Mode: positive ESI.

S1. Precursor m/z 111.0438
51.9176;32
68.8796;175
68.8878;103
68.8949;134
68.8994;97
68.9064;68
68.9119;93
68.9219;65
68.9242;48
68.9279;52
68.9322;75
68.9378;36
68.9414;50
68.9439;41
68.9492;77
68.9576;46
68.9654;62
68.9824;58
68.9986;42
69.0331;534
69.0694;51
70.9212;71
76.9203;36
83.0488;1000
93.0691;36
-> The ion is C6H7O2+. Estimated probability 0.92. Eluted at 4.0 min.
Candidates for C6H6O2 [M+H]+, with the chance of each: 5-Methylfurfural, Cc1ccc(C=O)o1 (0.05); Resorcinol, Oc1cccc(O)c1 (0.04); Catechol, Oc1ccccc1O (0.03); Hydroquinone, Oc1ccc(O)cc1 (0.03); something else (0.85)
Annotated peaks: m/z 83.0488 C5H7O+; m/z 69.0331 C4H5O+

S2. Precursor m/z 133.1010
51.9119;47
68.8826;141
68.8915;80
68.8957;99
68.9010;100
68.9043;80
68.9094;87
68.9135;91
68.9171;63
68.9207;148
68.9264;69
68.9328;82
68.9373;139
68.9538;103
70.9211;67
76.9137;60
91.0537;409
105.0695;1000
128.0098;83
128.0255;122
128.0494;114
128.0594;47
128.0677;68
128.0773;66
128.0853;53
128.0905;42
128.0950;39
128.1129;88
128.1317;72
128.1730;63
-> The ion is C10H13+. Estimated probability 0.98. Eluted at 5.8 min.
Annotated peaks: m/z 105.0695 C8H9+; m/z 91.0537 C7H7+

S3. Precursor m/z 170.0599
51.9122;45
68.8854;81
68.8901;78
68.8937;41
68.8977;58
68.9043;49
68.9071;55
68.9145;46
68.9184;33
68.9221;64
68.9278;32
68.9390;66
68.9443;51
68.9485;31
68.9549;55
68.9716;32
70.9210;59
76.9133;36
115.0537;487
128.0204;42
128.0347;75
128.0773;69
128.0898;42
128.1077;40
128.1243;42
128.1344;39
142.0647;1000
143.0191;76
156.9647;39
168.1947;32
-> The ion is C11H8NO+. Estimated probability 0.99. Eluted at 6.4 min.
Candidates, with the chance of each: Indoleacrylic acid, O=C(O)C=Cc1c[nH]c2ccccc12 as [M+H-H2O]+ (0.30); 4H-cyclopropa[d][1]benzazepin-3-one, O=C1C=C2C=C2c2ccccc2N1 as [M+H]+ (0.06); something else (0.64)
Annotated peaks: m/z 142.0647 C10H8N+; m/z 115.0537 C9H7+

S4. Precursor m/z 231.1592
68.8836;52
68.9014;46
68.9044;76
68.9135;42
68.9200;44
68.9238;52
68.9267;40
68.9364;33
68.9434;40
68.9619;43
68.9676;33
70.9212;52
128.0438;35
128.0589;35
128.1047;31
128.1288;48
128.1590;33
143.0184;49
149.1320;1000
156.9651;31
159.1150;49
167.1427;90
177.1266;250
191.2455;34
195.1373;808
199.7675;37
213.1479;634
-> Ion C12H23O4+, likely [M+H]+ of C12H22O4; structure open. Estimated probability 0.97. Eluted at 6.4 min.
Annotated peaks: m/z 213.1479 C12H21O3+; m/z 195.1373 C12H19O2+; m/z 177.1266 C12H17O+; m/z 167.1427 C11H19O+; m/z 149.1320 C11H17+

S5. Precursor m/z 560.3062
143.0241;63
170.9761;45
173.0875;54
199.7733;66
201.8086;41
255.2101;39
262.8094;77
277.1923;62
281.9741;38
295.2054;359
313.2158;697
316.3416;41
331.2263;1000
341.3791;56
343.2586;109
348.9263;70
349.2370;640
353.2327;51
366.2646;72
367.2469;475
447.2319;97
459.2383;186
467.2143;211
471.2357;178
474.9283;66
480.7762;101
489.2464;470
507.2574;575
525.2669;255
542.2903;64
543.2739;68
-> Ion C27H46NO11+, likely [M+NH4]+ of C27H42O11; structure open. Estimated probability 0.98. Eluted at 6.8 min.
Candidates for C27H42O11 [M+NH4]+, with the chance of each: Cortolone-3-glucuronide, CC12CC(OC3OC(C(=O)O)C(O)C(O)C3O)CCC1CCC1C2C(=O)CC2(C)C1CCC2(O)C(O)CO (0.27); CC12CCC(O)CC1CCC1C2C(O)CC2(C)C1CCC2(O)C(=O)COC1OC(C(=O)O)C(O)C(O)C1O (0.12); CC12CCC(OC3OC(C(=O)O)C(O)C(O)C3O)CC1CCC1C2C(=O)CC2(C)C1CCC2(O)C(O)CO (0.10); CC12CC(=O)C(OC3OC(C(=O)O)C(O)C(O)C3O)CC1CCC1C2C(O)CC2(C)C1CCC2(O)CCO (0.03); something else (0.48)
Annotated peaks: m/z 525.2669 C27H41O10+; m/z 507.2574 C27H39O9+; m/z 489.2464 C27H37O8+; m/z 471.2357 C27H35O7+; m/z 459.2383 C26H35O7+; m/z 367.2469 C21H35O5+; m/z 353.2327 C20H33O5+; m/z 349.2370 C21H33O4+; m/z 331.2263 C21H31O3+; m/z 295.2054 C21H27O+; m/z 170.9761 C2H3O9+

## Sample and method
Sample origin: Homo sapiens
Acquired on: LTQ Orbitrap
Study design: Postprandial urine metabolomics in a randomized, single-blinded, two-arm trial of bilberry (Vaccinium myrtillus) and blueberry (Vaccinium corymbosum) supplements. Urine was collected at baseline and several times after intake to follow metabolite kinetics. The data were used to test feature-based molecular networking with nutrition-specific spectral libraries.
Method: positive ionization, DDA, LTQ Orbitrap
Material: urine
Treatment: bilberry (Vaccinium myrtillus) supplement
Time: 240 min
Project: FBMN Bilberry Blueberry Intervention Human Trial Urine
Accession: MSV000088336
